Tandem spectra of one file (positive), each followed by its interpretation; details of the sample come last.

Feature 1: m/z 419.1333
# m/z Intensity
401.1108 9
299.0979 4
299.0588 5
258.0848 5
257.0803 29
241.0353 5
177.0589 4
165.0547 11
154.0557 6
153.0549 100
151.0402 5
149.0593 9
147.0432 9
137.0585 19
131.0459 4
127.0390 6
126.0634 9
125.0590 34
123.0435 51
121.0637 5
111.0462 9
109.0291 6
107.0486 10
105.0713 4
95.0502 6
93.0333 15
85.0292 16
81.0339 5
The ion is C21H23O9+. Estimated probability 0.99. Retention 4.5 min.
Annotated peaks: 81.0339 C5H5O+; 93.0333 C6H5O+; 107.0486 C7H7O+; 109.0291 C6H5O2+; 121.0637 C8H9O+; 123.0435 C7H7O2+; 125.0590 C7H9O2+; 127.0390 C6H7O3+; 137.0585 C8H9O2+; 147.0432 C9H7O2+; 149.0593 C9H9O2+; 153.0549 C8H9O3+; 165.0547 C9H9O3+; 257.0803 C15H13O4+

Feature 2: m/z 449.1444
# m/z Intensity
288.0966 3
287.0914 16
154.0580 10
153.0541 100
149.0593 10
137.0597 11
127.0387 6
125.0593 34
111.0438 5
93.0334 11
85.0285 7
C22H25O10+; most likely C22H24O10 as [M+H]+. No structure assigned. Estimated probability 0.86. Retention 4.6 min.
Annotated peaks: 85.0285 C4H5O2+; 93.0334 C6H5O+; 111.0438 C6H7O2+; 125.0593 C7H9O2+; 127.0387 C6H7O3+; 137.0597 C8H9O2+; 149.0593 C9H9O2+; 153.0541 C8H9O3+; 287.0914 C16H15O5+

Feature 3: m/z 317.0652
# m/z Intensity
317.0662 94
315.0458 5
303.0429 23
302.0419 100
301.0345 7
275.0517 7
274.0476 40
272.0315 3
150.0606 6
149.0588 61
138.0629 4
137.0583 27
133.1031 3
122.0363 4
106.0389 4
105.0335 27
The ion is C16H13O7+. Estimated probability 1.00. Retention 4.6 min.
Annotated peaks: 105.0335 C7H5O+; 137.0583 C8H9O2+; 149.0588 C9H9O2+; 274.0476 C14H10O6+•; 301.0345 C15H9O7+; 302.0419 C15H10O7+•; 317.0662 precursor

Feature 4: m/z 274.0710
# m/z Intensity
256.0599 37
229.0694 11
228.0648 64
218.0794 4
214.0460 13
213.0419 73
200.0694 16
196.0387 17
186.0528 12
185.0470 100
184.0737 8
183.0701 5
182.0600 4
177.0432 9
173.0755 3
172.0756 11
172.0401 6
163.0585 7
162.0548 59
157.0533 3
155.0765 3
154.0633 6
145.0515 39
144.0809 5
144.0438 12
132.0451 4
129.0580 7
C14H12NO5+; most likely C14H11NO5 as [M+H]+. No structure assigned. Estimated probability 0.81. Retention 4.7 min.
Annotated peaks: 144.0438 C9H6NO+; 144.0809 C10H10N+; 145.0515 C9H7NO+•; 162.0548 C9H8NO2+; 172.0756 C11H10NO+; 182.0600 C12H8NO+; 185.0470 C11H7NO2+•; 200.0694 C12H10NO2+; 213.0419 C12H7NO3+•; 228.0648 C13H10NO3+; 256.0599 C14H10NO4+

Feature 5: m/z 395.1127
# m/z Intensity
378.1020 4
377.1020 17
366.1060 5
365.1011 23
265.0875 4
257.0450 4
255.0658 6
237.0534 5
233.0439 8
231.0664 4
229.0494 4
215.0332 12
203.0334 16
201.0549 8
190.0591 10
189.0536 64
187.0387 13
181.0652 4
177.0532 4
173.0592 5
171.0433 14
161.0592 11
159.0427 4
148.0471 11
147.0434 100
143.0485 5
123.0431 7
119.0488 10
The ion is C22H19O7+. Estimated probability 1.00. Retention 4.7 min.
Annotated peaks: 119.0488 C8H7O+; 123.0431 C7H7O2+; 143.0485 C10H7O+; 147.0434 C9H7O2+; 161.0592 C10H9O2+; 171.0433 C11H7O2+; 173.0592 C11H9O2+; 187.0387 C11H7O3+; 189.0536 C11H9O3+; 201.0549 C12H9O3+; 203.0334 C11H7O4+; 215.0332 C12H7O4+; 229.0494 C13H9O4+; 233.0439 C12H9O5+; 237.0534 C15H9O3+; 365.1011 C21H17O6+; 377.1020 C22H17O6+

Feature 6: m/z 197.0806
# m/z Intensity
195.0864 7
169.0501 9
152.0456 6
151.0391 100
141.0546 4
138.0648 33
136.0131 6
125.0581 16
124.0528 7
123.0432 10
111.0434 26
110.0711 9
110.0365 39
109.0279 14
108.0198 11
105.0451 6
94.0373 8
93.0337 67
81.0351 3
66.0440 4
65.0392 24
C10H13O4+; most likely C10H12O4 as [M+H]+. No structure assigned. Estimated probability 0.90. Retention 4.7 min.
Annotated peaks: 65.0392 C5H5+; 93.0337 C6H5O+; 108.0198 C6H4O2+•; 109.0279 C6H5O2+; 110.0365 C6H6O2+•; 111.0434 C6H7O2+; 123.0432 C7H7O2+; 141.0546 C7H9O3+; 151.0391 C8H7O3+
Chance of each structure for C10H12O4 [M+H]+: Ethyl vanillate, CCOC(=O)c1ccc(O)c(OC)c1 (0.30); ethyl 3-hydroxy-4-methoxybenzoate, CCOC(=O)c1ccc(OC)c(O)c1 (0.11); none of these (0.59)

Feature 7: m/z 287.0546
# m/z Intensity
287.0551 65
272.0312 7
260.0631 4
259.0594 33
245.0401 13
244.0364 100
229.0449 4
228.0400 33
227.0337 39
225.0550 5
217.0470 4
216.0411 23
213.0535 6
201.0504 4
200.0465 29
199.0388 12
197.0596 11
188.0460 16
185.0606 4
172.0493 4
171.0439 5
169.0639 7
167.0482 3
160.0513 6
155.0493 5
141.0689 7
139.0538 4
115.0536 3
The ion is C15H11O6+. Estimated probability 1.00. Retention 4.8 min.
Annotated peaks: 139.0538 C11H7+; 141.0689 C11H9+; 155.0493 C11H7O+; 169.0639 C12H9O+; 171.0439 C11H7O2+; 188.0460 C11H8O3+•; 197.0596 C13H9O2+; 199.0388 C12H7O3+; 200.0465 C12H8O3+•; 213.0535 C13H9O3+; 216.0411 C12H8O4+•; 227.0337 C13H7O4+; 228.0400 C13H8O4+•; 244.0364 C13H8O5+•; 259.0594 C14H11O5+; 287.0551 precursor

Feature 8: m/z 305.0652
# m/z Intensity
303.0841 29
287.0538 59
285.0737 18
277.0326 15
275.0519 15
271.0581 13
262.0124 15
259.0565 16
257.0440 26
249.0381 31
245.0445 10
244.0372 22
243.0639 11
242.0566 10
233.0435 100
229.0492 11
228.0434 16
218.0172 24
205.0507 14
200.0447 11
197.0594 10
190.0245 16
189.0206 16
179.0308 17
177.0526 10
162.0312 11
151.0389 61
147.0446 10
The ion is C15H13O7+. Estimated probability 0.99. Retention 4.8 min.
Annotated peaks: 151.0389 C8H7O3+; 162.0312 C9H6O3+•; 190.0245 C10H6O4+•; 197.0594 C13H9O2+; 229.0492 C13H9O4+; 233.0435 C12H9O5+; 242.0566 C14H10O4+•; 243.0639 C14H11O4+; 245.0445 C13H9O5+; 249.0381 C12H9O6+; 257.0440 C14H9O5+; 277.0326 C13H9O7+; 287.0538 C15H11O6+

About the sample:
Source given for the study: food metagenome
MS platform: maXis
Sample: extract: ethanol-water; material: food; method: C18 reverse phase, positive ESI, maXis Impact HD
Dataset: GFOP - Food - Plate1-26;28
Tags: Food, Global FoodOmics, GFOP, Beverage
